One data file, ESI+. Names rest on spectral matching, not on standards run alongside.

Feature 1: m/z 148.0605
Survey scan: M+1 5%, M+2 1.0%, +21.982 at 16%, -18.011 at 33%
> 148.0612[7] C5H10NO4+ (precursor)
> 130.0501[39] C5H8NO3+ (H2O lost)
> 106.0496[38] C3H8NO3+ (C2H2O lost)
> 102.0550[42] C4H8NO2+ (CH2O2 lost)
> 88.0391[4] C3H6NO2+ (C2H4O2 lost)
> 84.0445[100] C4H6NO+ (CH2O2 + H2O lost)
> 60.0445[18] C2H6NO+ (C3H4O3 lost)
Composition C5H10NO4+; not identified further. May be an in-source fragment. Confidence 1.00. Observed at 0.9 min. CE 32.

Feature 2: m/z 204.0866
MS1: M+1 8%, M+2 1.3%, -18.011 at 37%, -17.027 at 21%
> 204.0870[9] C8H14NO5+ (precursor)
> 186.0765[11] C8H12NO4+ (H2O lost)
> 170.0462[2]
> 168.0658[14] C8H10NO3+ (2 H2O lost)
> 159.0143[2]
> 144.0912[2]
> 144.0655[36] C6H10NO3+ (C2H4O2 lost)
> 138.0550[85] C7H8NO2+ (CH6O3 lost)
> 127.0397[3]
> 126.0550[100] C6H8NO2+ (C2H6O3 lost)
> 124.0392[3]
> 109.0287[3]
> 98.0602[9] C5H8NO+ (C3H6O4 lost)
> 97.0287[4] C5H5O2+ (C3H9NO3 lost)
> 96.0444[8] C5H6NO+ (C3H8O4 lost)
> 84.0445[40] C4H6NO+ (C4H8O4 lost)
> 61.0288[2]
> 60.0447[4] C2H6NO+ (C6H8O4 lost)
Composition C8H14NO5+; not identified further. Confidence 1.00. Observed at 0.9 min. CE 32.

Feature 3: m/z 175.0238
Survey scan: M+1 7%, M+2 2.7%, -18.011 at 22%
> 175.0229[6] C6H7O6+ (precursor)
> 158.0932[3]
> 157.0126[14] C6H5O5+ (H2O lost)
> 139.0031[6]
> 130.0975[3]
> 129.0183[23] C5H5O4+ (CH2O2 lost)
> 116.0704[7]
> 111.0083[6] C5H3O3+ (CH2O2 + H2O lost)
> 101.0233[100] C4H5O3+ (C2H2O3 lost)
> 85.0284[2]
> 83.0128[50] C4H3O2+ (C2H4O4 lost)
> 73.0285[3]
> 70.0652[6]
> 60.0558[4]
> 57.0337[2]
> 55.0182[3]
Composition C6H7O6+; not identified further. Confidence 1.00. Observed at 0.9 min. CE 32.

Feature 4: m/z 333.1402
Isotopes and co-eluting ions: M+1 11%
> 333.1385[15] C12H21N4O7+ (precursor)
> 316.1143[7] C12H18N3O7+ (NH3 lost)
> 227.0660[13] C9H11N2O5+ (C3H10N2O2 lost)
> 204.0979[88] C7H14N3O4+ (C5H7NO3 lost)
> 187.0714[100] C7H11N2O4+ (C5H10N2O3 lost)
> 186.0872[19] C7H12N3O3+ (C5H9NO4 lost)
> 181.0604[6] C8H9N2O3+ (C4H12N2O4 lost)
> 170.0448[75] C7H8NO4+ (C5H13N3O3 lost)
> 169.0603[11] C7H9N2O3+ (C5H12N2O4 lost)
> 158.0919[9] C6H12N3O2+ (C6H9NO5 lost)
> 145.0608[33] C5H9N2O3+ (C7H12N2O4 lost)
> 141.0658[10] C6H9N2O2+ (C6H12N2O5 lost)
> 130.0503[17] C5H8NO3+
> 129.0664[12] C5H9N2O2+
> 124.0395[56] C6H6NO2+
> 110.0714[11] C5H8N3+
> 106.0502[8] C3H8NO3+
> 99.0554[8] C4H7N2O+
> 87.0554[87] C3H7N2O+
> 84.0445[32] C4H6NO+
> 74.0604[9] C3H8NO+
> 70.0287[9] C3H4NO+
Likely formula C12H20N4O7 ([M+H]+, ion C12H21N4O7+). Likely class: Carboxylic acids and derivatives. Confidence 1.00. Observed at 0.9 min. CE 32.
Ranked candidates for C12H20N4O7 [M+H]+: CC(NC(=O)C(CC(N)=O)NC(=O)CCC(N)C(=O)O)C(=O)O (in silico), p=0.11; not listed, p=0.89

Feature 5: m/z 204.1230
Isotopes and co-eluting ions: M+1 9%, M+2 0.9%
> 204.1230[79] C9H18NO4+ (precursor)
> 145.0496[23] C6H9O4+ (C3H9N lost)
> 144.1023[5] C7H14NO2+ (C2H4O2 lost)
> 138.0549[3]
> 126.0550[3]
> 85.0284[100] C4H5O2+ (C5H13NO2 lost)
> 60.0810[14] C3H10N+ (C6H8O4 lost)
Composition C9H18NO4+; not identified further. Likely class: Carboxylic acids and derivatives. Confidence 1.00. Observed at 0.9 min. CE 32.

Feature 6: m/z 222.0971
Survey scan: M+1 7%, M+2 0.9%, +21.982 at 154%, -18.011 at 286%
> 222.0996[8] C8H16NO6+ (precursor)
> 207.0324[5]
> 204.0869[28] C8H14NO5+ (H2O lost)
> 186.0762[29] C8H12NO4+ (2 H2O lost)
> 186.0410[2]
> 174.0728[2]
> 168.0653[23] C8H10NO3+ (3 H2O lost)
> 156.0660[3]
> 144.0656[44] C6H10NO3+ (C2H6O3 lost)
> 138.0793[3]
> 138.0550[80] C7H8NO2+ (CH8O4 lost)
> 128.0710[2]
> 127.0381[3] C6H7O3+ (C2H9NO3 lost)
> 126.0550[100] C6H8NO2+ (C2H8O4 lost)
> 114.0543[2] C5H8NO2+ (C3H8O4 lost)
> 109.0287[2] C6H5O2+ (C2H11NO4 lost)
> 102.0544[5] C4H8NO2+ (C4H8O4 lost)
> 98.0600[9] C5H8NO+ (C3H8O5 lost)
> 97.0282[3] C5H5O2+ (C3H11NO4 lost)
> 96.0443[7] C5H6NO+ (C3H10O5 lost)
> 84.0445[34] C4H6NO+ (C4H10O5 lost)
> 60.0445[5] C2H6NO+ (C6H10O5 lost)
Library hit: N-acetylglucosamine; C8H15NO6; [M+H]+; CC(O)=NC1C(O)OC(CO)C(O)C1O. The isomer N-Acetyl-D-Mannosamine (CC(O)=NC(C=O)C(O)C(O)C(O)CO) fits about as well. Observed at 0.9 min. CE 32.

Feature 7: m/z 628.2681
> 628.2662[57] C24H38N9O11+ (precursor)
> 610.2462[10]
> 509.2021[9]
> 482.1679[5]
> 481.2182[5]
> 399.1591[6] C10H23N8O9+
> 372.1536[9] C15H18N9O3+
> 350.1490[6]
> 257.1233[26] C9H21O8+
> 253.0931[8] C10H13N4O4+
> 249.1000[8]
> 244.0934[15]
> 239.1140[18] C10H15N4O3+
> 227.0657[6] C9H11N2O5+
> 221.1036[15] C10H13N4O2+
> 156.0773[9] C6H10N3O2+
> 133.0602[18] C4H9N2O3+
> 129.0669[6] C5H9N2O2+
> 110.0715[100] C5H8N3+
> 101.0712[12] C4H9N2O+
> 88.0400[6] C3H6NO2+
> 84.0447[11] C4H6NO+
Likely formula C24H37N9O11 ([M+H]+, ion C24H38N9O11+). Confidence 0.97. Observed at 0.9 min. CE 32.
Ranked candidates for C24H37N9O11 [M+H]+: CC(O)C(NC(=O)C(Cc1cnc[nH]1)NC(=O)C(CCC(N)=O)NC(=O)C(CCC(N)=O)NC(=O)C(N)CC(=O)O)C(=O)O (in silico), p=0.20; not listed, p=0.80

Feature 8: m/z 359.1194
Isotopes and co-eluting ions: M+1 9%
> 341.1092[7] C13H17N4O7+ (H2O lost)
> 324.0844[6]
> 302.1013[5]
> 284.0877[24] C11H14N3O6+ (C2H5NO2 lost)
> 210.0876[4] C9H12N3O3+ (C4H7NO5 lost)
> 187.0714[77] C7H11N2O4+ (C6H8N2O4 lost)
> 173.0553[4] C6H9N2O4+ (C7H10N2O4 lost)
> 170.0445[5] C7H8NO4+ (C6H11N3O4 lost)
> 159.0765[100] C6H11N2O3+
> 159.0456[3]
> 142.0506[4] C6H8NO3+
> 141.0660[68] C6H9N2O2+
> 130.0491[3]
> 124.0398[20] C6H6NO2+
> 120.0023[3]
> 113.0705[3]
> 110.0723[3]
> 102.0550[39] C4H8NO2+
> 96.0442[8] C5H6NO+
> 85.0285[3]
> 84.0445[34] C4H6NO+
> 72.0805[3]
Composition C13H19N4O8+; not identified further. Confidence 0.94. Observed at 0.9 min. CE 32.
Ranked candidates for C13H20N4O9 [M+H-H2O]+: NCC(=O)NC(CCC(=O)O)C(=O)NC(CC(=O)O)C(=O)NCC(=O)O (in silico), p=0.15; not listed, p=0.85

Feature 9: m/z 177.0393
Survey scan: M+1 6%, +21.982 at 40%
> 177.0396[3] C6H9O6+ (precursor)
> 141.0182[30] C6H5O4+ (2 H2O lost)
> 129.0181[20] C5H5O4+ (CH4O2 lost)
> 113.0232[16] C5H5O3+ (CH2O2 + H2O lost)
> 111.0074[6] C5H3O3+ (CH6O3 lost)
> 97.0281[8] C5H5O2+ (CH4O4 lost)
> 95.0129[100] C5H3O2+ (CH6O4 lost)
> 85.0283[42] C4H5O2+ (C2H4O4 lost)
> 83.0127[3]
> 69.0335[9] C4H5O+ (C2H4O5 lost)
> 57.0338[7] C3H5O+ (C3H4O5 lost)
[M+H]+, C6H8O6, C1(C(O)CO)OC(=O)C(O)=C1O, Ascorbic acid [level 2] Could also be OCC(O)c1oc(O)c(O)c1O. Observed at 0.9 min. CE 32.

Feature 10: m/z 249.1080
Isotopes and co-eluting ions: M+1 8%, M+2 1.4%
> 232.0803[9]
> 231.0969[26] C9H15N2O5+ (H2O lost)
> 221.1033[38]
> 204.0763[5]
> 186.0756[12]
> 185.0912[6]
> 176.0820[23]
> 166.0610[3]
> 158.9970[9]
> 148.0610[12]
> 144.9812[10]
> 140.0707[6] C7H10NO2+ (C2H7NO4 lost)
> 130.0500[20] C5H8NO3+ (C4H9NO3 lost)
> 120.0657[100] C4H10NO3+ (C5H7NO3 lost)
> 110.0714[32]
> 102.0551[36] C4H8NO2+ (C5H9NO4 lost)
> 98.9754[11]
> 85.0282[4]
> 84.0806[3]
> 84.0444[39] C4H6NO+ (C5H11NO5 lost)
> 74.0601[42] C3H8NO+ (C6H9NO5 lost)
> 56.0498[6] C3H6N+ (C6H11NO6 lost)
[M+H]+ of C9H16N2O6. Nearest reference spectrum Glu-Thr, CC(O)C(NC(=O)C(N)CCC(=O)O)C(=O)O; the fit is partial, so an isomer is as likely. Observed at 0.8 min. CE 32.

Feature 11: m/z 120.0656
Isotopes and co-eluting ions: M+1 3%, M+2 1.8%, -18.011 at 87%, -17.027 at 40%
> 120.0646[7] C4H10NO3+ (precursor)
> 102.0551[28] C4H8NO2+ (H2O lost)
> 84.9597[4]
> 84.0444[9] C4H6NO+ (2 H2O lost)
> 74.0601[100] C3H8NO+ (CH2O2 lost)
> 57.0340[3]
> 56.0498[51] C3H6N+ (CH2O2 + H2O lost)
Composition C4H10NO3+; not identified further. Confidence 1.00. Observed at 0.8 min. CE 32.

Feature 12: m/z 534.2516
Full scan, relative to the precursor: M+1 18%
> 534.2523[100] C20H36N7O10+ (precursor)
> 517.2292[3]
> 490.2278[3]
> 304.1615[27] C11H22N5O5+
> 287.1358[6] C11H19N4O5+
> 269.1241[7]
> 231.0973[8] C9H15N2O5+
> 227.1041[3] C11H11N6+
> 203.1030[12] C8H15N2O4+
> 185.0919[3] C8H13N2O3+
> 175.1191[27] C6H15N4O2+
> 168.0641[4] C6H8N4O2+•
> 158.0928[8] C6H12N3O2+
> 154.0614[3] C6H8N3O2+
> 140.0704[5] C7H10NO2+
> 116.0707[10] C5H10NO2+
> 115.0868[5] C5H11N2O+
> 112.0875[4] C5H10N3+
> 102.0552[5] C4H8NO2+
> 84.0445[5] C4H6NO+
> 74.0600[4] C3H8NO+
> 70.0652[11] C4H8N+
Likely formula C20H35N7O10 ([M+H]+, ion C20H36N7O10+). Confidence 1.00. Observed at 0.9 min. CE 32.
Ranked candidates for C20H35N7O10 [M+H]+: CC(O)C(N)C(=O)NC(CCC(=O)O)C(=O)NC(CCC(=O)O)C(=O)NC(CCCNC(=N)N)C(=O)O (in silico), p=0.18; not listed, p=0.82

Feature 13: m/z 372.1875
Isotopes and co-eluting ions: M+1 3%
> 372.1877[65] C15H26N5O6+ (precursor)
> 354.1768[2]
> 297.1554[4] C13H21N4O4+ (C2H5NO2 lost)
> 279.1463[2]
> 261.1558[2]
> 240.1340[45] C11H18N3O3+ (C4H8N2O3 lost)
> 223.1075[4] C11H15N2O3+ (C4H11N3O3 lost)
> 222.1237[13] C11H16N3O2+ (C4H10N2O4 lost)
> 214.1188[3]
> 195.1123[3]
> 141.1020[3]
> 139.0867[5] C7H11N2O+
> 133.0609[4] C4H9N2O3+
> 129.1023[100] C6H13N2O+
> 84.0808[20] C5H10N+
> 84.0445[3]
Likely formula C15H25N5O6 ([M+H]+, ion C15H26N5O6+). Confidence 0.97. Observed at 0.9 min. CE 32.
Ranked candidates for C15H25N5O6 [M+H]+: NCCCCC(NC(=O)C1CCC(=O)N1)C(=O)NCC(=O)NCC(=O)O (in silico), p=0.20; not listed, p=0.80

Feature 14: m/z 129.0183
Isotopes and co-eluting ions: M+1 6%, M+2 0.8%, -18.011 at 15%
> 129.0183[100] C5H5O4+ (precursor)
> 112.1121[2]
> 112.0103[1]
> 111.0077[58] C5H3O3+ (H2O lost)
> 84.0804[2]
> 84.0446[10]
> 83.0685[2]
> 83.0128[19] C4H3O2+ (CH2O2 lost)
> 55.0180[4] C3H3O+ (C2H2O3 lost)
Composition C5H5O4+; not identified further. May be an in-source fragment. Confidence 1.00. Observed at 0.9 min. CE 32.

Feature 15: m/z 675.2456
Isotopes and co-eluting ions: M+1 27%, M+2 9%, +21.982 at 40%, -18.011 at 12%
> 384.1466[6]
> 366.1390[24] C14H24NO10+
> 292.1023[10] C11H18NO8+
> 274.0917[40] C11H16NO7+
> 256.0819[4] C11H14NO6+
> 222.0974[33] C8H16NO6+
> 215.0566[4]
> 214.0718[4] C9H12NO5+
> 204.0866[100] C8H14NO5+
> 197.0456[8]
> 186.0761[27] C8H12NO4+
> 179.0327[5]
> 168.0655[45] C8H10NO3+
> 167.0341[13] C8H7O4+
> 151.0405[4]
> 144.0659[10] C6H10NO3+
> 138.0549[86] C7H8NO2+
> 126.0550[35] C6H8NO2+
> 121.0280[13] C7H5O2+
> 98.0605[3] C5H8NO+
> 96.0447[3] C5H6NO+
> 84.0443[7] C4H6NO+
[M+H]+ of 3'-SLN (C25H42N2O19); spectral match. CC(=O)NC1C(O)OC(CO)C(OC2OC(CO)C(O)C(OC3(C(=O)O)CC(O)C(NC(C)=O)C(C(O)C(O)CO)O3)C2O)C1O The isomer 6'-SLN (CC(=O)NC1C(O)OC(CO)C(OC2OC(COC3(C(=O)O)CC(O)C(NC(C)=O)C(C(O)C(O)CO)O3)C(O)C(O)C2O)C1O) fits about as well. Observed at 0.9 min. CE 32.

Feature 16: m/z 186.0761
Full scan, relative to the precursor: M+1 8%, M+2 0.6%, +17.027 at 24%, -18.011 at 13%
> 186.0762[43] C8H12NO4+ (precursor)
> 169.0603[4]
> 168.1022[18]
> 168.0658[22] C8H10NO3+ (H2O lost)
> 144.0656[72] C6H10NO3+ (C2H2O lost)
> 140.0706[11] C7H10NO2+ (CH2O2 lost)
> 138.0550[100] C7H8NO2+ (CH4O2 lost)
> 127.0372[6]
> 126.0908[3]
> 126.0551[59] C6H8NO2+ (C2H4O2 lost)
> 124.0394[3]
> 122.0965[4]
> 114.0557[2]
> 112.0757[4]
> 109.0286[6] C6H5O2+ (C2H7NO2 lost)
> 108.0444[4]
> 98.0599[18] C5H8NO+ (C3H4O3 lost)
> 97.0284[8] C5H5O2+ (C3H7NO2 lost)
> 96.0444[15] C5H6NO+ (C3H6O3 lost)
> 84.0444[12] C4H6NO+ (C4H6O3 lost)
> 80.0497[2]
> 60.0447[7] C2H6NO+ (C6H6O3 lost)
Composition C8H12NO4+; not identified further. May be an in-source fragment. Confidence 1.00. Observed at 0.9 min. CE 32.

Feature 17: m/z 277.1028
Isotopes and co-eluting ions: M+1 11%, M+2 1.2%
> 277.1013[23] C10H17N2O7+ (precursor)
> 260.0755[12]
> 259.0936[9] C10H15N2O6+ (H2O lost)
> 241.0821[8] C10H13N2O5+ (2 H2O lost)
> 214.0705[11] C9H12NO5+ (CH5NO2 lost)
> 196.0612[3] C9H10NO4+ (CH7NO3 lost)
> 168.0655[7] C8H10NO3+ (C2H7NO4 lost)
> 156.9579[2]
> 148.0605[100] C5H10NO4+ (C5H7NO3 lost)
> 132.9582[4]
> 130.9793[3]
> 130.0501[64] C5H8NO3+ (C5H9NO4 lost)
> 102.0550[27] C4H8NO2+ (C6H9NO5 lost)
> 84.0445[62] C4H6NO+ (C6H11NO6 lost)
Level 2: .gamma.-Glutamyl-L-glutamic Acid | C10H16N2O7 | [M+H]+ | NC(CCC(=O)NC(CCC(=O)O)C(=O)O)C(=O)O. Observed at 0.9 min. CE 32.

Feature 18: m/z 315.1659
> 315.1662[61] C13H23N4O5+ (precursor)
> 276.1145[3]
> 249.1004[3]
> 240.1343[33] C11H18N3O3+ (C2H5NO2 lost)
> 239.1157[2]
> 223.1080[9] C11H15N2O3+ (C2H8N2O2 lost)
> 222.1249[9]
> 221.1034[3]
> 214.1205[4]
> 204.1346[3]
> 195.1122[4] C10H15N2O2+ (C3H8N2O3 lost)
> 139.0880[4]
> 133.0608[5] C4H9N2O3+ (C9H14N2O2 lost)
> 129.1023[100] C6H13N2O+ (C7H10N2O4 lost)
> 110.0717[8] C5H8N3+
> 88.0391[9] C3H6NO2+
> 84.0808[22] C5H10N+
> 84.0445[9] C4H6NO+
Composition C13H23N4O5+; not identified further. Confidence 0.94. Observed at 0.9 min. CE 32.
Ranked candidates: Glu-Lys-Gly, NCCCCC(NC(=O)C(N)CCC(=O)O)C(=O)NCC(=O)O as [M+H-H2O]+, p=0.18; NCCCCC(NC(=O)C1CCC(=O)N1)C(=O)NCC(=O)O as [M+H]+ (in silico), p=0.04; not listed, p=0.78

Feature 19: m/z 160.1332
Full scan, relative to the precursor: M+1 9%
> 160.1333[100] C8H18NO2+ (precursor)
> 101.0598[28] C5H9O2+ (C3H9N lost)
> 83.0493[4] C5H7O+ (C3H11NO lost)
> 60.0810[12] C3H10N+ (C5H8O2 lost)
> 55.0545[4] C4H7+ (C4H11NO2 lost)
Composition C8H18NO2+; not identified further. Confidence 1.00. Observed at 0.9 min. CE 32.

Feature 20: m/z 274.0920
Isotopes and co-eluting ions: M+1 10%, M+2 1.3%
> 274.0923[48] C11H16NO7+ (precursor)
> 256.0822[9] C11H14NO6+ (H2O lost)
> 232.0806[13]
> 215.0551[11] C9H11O6+ (C2H5NO lost)
> 214.0709[16] C9H12NO5+ (C2H4O2 lost)
> 197.0446[49] C9H9O5+ (C2H7NO2 lost)
> 196.0609[20] C9H10NO4+ (C2H6O3 lost)
> 179.0338[23] C9H7O4+ (C2H9NO3 lost)
> 178.0499[11] C9H8NO3+ (C2H8O4 lost)
> 172.0608[12] C7H10NO4+ (C4H6O3 lost)
> 167.0339[65] C8H7O4+ (C3H9NO3 lost)
> 166.0498[13] C8H8NO3+ (C3H8O4 lost)
> 154.0503[8] C7H8NO3+ (C4H8O4 lost)
> 151.0394[24] C8H7O3+ (C3H9NO4 lost)
> 150.0555[16] C8H8NO2+ (C3H8O5 lost)
> 138.0541[9] C7H8NO2+ (C4H8O5 lost)
> 123.0447[9] C7H7O2+ (C4H9NO5 lost)
> 121.0285[100] C7H5O2+ (C4H11NO5 lost)
> 120.0443[10] C7H6NO+ (C4H10O6 lost)
> 103.0394[8] C4H7O3+ (C7H9NO4 lost)
> 70.0652[10] C4H8N+
> 60.0448[14] C2H6NO+
Composition C11H16NO7+; not identified further. Confidence 1.00. Observed at 0.9 min. CE 32.

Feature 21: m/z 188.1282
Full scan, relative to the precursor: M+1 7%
> 188.1282[100] C9H18NO3+ (precursor)
> 170.1179[2] C9H16NO2+ (H2O lost)
> 114.0914[4] C6H12NO+ (C3H6O2 lost)
> 58.0654[9] C3H8N+ (C6H10O3 lost)
Composition C9H18NO3+; not identified further. Confidence 0.99. Observed at 0.8 min. CE 32.

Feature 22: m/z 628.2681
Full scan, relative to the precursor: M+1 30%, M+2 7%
> 628.2690[71] C24H38N9O11+ (precursor)
> 610.2566[12] C24H36N9O10+ (H2O lost)
> 509.2098[13] C20H29N8O8+ (C4H9NO3 lost)
> 481.2157[8]
> 372.1508[7]
> 368.1563[7]
> 367.1728[7] C15H23N6O5+
> 350.1457[8]
> 257.1242[41]
> 249.0983[15] C11H13N4O3+
> 248.1154[6]
> 244.0929[22] C9H14N3O5+
> 239.1137[31]
> 227.0660[7] C9H11N2O5+
> 221.1030[21]
> 220.1189[8]
> 156.0768[8] C6H10N3O2+
> 133.0608[27] C4H9N2O3+
> 110.0714[100] C5H8N3+
> 101.0708[19] C4H9N2O+
> 88.0392[8] C3H6NO2+
> 84.0444[14] C4H6NO+
Likely formula C24H37N9O11 ([M+H]+, ion C24H38N9O11+). Confidence 1.00. Observed at 0.9 min. CE 32.
Ranked candidates for C24H37N9O11 [M+H]+: CC(O)C(NC(=O)C(Cc1cnc[nH]1)NC(=O)C(CCC(N)=O)NC(=O)C(CCC(N)=O)NC(=O)C(N)CC(=O)O)C(=O)O (in silico), p=0.20; not listed, p=0.80

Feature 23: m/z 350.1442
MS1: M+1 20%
> 204.0871[55] C8H14NO5+ (C6H10O4 lost)
> 186.0761[32] C8H12NO4+ (C6H12O5 lost)
> 168.0655[41] C8H10NO3+ (C6H14O6 lost)
> 144.0657[18] C6H10NO3+
> 138.0550[100] C7H8NO2+
> 129.1029[2]
> 126.0550[29] C6H8NO2+
> 110.0714[8]
> 98.0602[4] C5H8NO+
> 96.0453[3]
> 85.0285[3]
> 84.0807[3]
> 84.0447[8] C4H6NO+
> 75.0441[27] C3H7O2+
> 57.0338[4] C3H5O+
Composition C14H24NO9+; not identified further. Confidence 1.00. Observed at 0.9 min. CE 32.

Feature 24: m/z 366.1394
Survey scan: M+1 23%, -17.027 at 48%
> 366.1390[9] C14H24NO10+ (precursor)
> 204.0865[13] C8H14NO5+ (C6H10O5 lost)
> 186.0761[10] C8H12NO4+ (C6H12O6 lost)
> 168.0656[36] C8H10NO3+ (C6H14O7 lost)
> 144.0655[5] C6H10NO3+
> 138.0550[100] C7H8NO2+
> 126.0550[13] C6H8NO2+
> 98.0598[3]
> 96.0444[5] C5H6NO+
Composition C14H24NO10+; not identified further. Likely class: Organooxygen compounds. Confidence 1.00. Observed at 0.9 min. CE 32.

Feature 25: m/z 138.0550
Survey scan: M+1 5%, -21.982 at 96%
> 138.0549[100] C7H8NO2+ (precursor)
> 121.0286[2]
> 111.0083[2]
> 110.0601[7] C6H8NO+ (CO lost)
> 97.0482[2]
> 97.0287[6] C5H5O2+ (C2H3N lost)
> 96.0444[78] C5H6NO+ (C2H2O lost)
> 82.0651[8] C5H8N+ (C2O2 lost)
> 69.0336[20] C4H5O+ (C3H3NO lost)
Composition C7H8NO2+; not identified further. May be an in-source fragment. Confidence 1.00. Observed at 0.9 min. CE 32.

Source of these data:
Sample origin: Homo sapiens
Instrument: Thermo Q Exactive HF-X Orbitrap
Preparation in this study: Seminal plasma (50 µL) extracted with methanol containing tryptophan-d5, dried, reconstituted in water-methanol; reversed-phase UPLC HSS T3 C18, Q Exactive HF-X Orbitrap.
Material: seminal plasma
Clinical group: normal semen quality
Birth outcome: Not-live birth
Run details: seminal quality: NSQ
Title: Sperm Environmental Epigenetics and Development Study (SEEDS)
